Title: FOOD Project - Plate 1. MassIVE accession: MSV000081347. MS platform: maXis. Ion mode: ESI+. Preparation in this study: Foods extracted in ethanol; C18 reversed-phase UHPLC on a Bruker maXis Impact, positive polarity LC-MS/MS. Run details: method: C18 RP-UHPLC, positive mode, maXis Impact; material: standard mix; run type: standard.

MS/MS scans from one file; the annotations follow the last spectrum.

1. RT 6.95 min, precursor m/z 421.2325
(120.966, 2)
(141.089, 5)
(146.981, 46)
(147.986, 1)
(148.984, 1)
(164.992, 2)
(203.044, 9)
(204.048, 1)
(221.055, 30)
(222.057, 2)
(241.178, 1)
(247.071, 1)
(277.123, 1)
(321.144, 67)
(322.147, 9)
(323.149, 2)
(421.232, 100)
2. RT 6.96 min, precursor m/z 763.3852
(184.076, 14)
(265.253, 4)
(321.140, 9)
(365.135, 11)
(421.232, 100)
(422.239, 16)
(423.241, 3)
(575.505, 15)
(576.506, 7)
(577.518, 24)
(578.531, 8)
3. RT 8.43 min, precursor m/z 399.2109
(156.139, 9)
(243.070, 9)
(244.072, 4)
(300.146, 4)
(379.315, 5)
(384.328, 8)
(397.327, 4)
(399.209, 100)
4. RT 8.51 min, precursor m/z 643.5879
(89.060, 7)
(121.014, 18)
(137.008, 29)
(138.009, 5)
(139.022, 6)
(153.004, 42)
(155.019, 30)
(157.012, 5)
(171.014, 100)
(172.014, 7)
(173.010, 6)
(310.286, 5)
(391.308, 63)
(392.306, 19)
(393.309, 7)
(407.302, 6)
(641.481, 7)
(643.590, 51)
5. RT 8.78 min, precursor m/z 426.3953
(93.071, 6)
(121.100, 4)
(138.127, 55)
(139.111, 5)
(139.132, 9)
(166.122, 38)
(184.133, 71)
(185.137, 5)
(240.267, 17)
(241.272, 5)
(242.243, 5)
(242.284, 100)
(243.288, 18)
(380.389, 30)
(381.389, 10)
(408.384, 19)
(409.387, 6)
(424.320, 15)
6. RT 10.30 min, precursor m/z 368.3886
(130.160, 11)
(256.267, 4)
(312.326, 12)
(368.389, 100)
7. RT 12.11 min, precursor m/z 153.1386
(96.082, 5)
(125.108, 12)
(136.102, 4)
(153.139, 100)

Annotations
1 (421.2325): The ion is C18H39NaO7P+. Likely class: Organic phosphoric acids and derivatives.
Peak assignments: 141.089 C6H14NaO2+; 146.981 C2H5NaO4P+; 203.044 C6H13NaO4P+; 221.055 C6H15NaO5P+; 321.144 C12H27NaO6P+; 421.232 precursor
2 (763.3852): Not annotated.
3 (399.2109): Unknown.
4 (643.5879): Not annotated.
5 (426.3953): C26H52NO3+; most likely C26H51NO3 as [M+H]+. No structure assigned. Likely class: Fatty Acyls.
Peak assignments: 93.071 C7H9+; 138.127 C9H16N+; 139.111 C9H15O+; 166.122 C10H16NO+; 184.133 C10H18NO2+; 242.284 C16H36N+; 380.389 C25H50NO+; 408.384 C26H50NO2+
Chance of each structure for C26H51NO3 [M+H]+: CCCCCCCCCCCCCCCCNC(=O)CCCCCCCCC(=O)O (in silico) (18%); not listed (82%)
6 (368.3886): C24H50NO+; most likely C24H49NO as [M+H]+. No structure assigned.
Peak assignments: 130.160 C8H20N+; 312.326 C20H42NO+; 368.389 precursor
Chance of each structure for C24H49NO [M+H]+: N,N-dibutylhexadecanamide, CCCCCCCCCCCCCCCC(=O)N(CCCC)CCCC (40%); CCCCCCCCCCCCCCCC(=O)N(CC(C)C)CC(C)C (in silico) (4%); not listed (56%)
7 (153.1386): The ion is C9H17N2+. Likely class: Azepanes.
Peak assignments: 96.082 C6H10N+; 125.108 C7H13N2+; 153.139 precursor
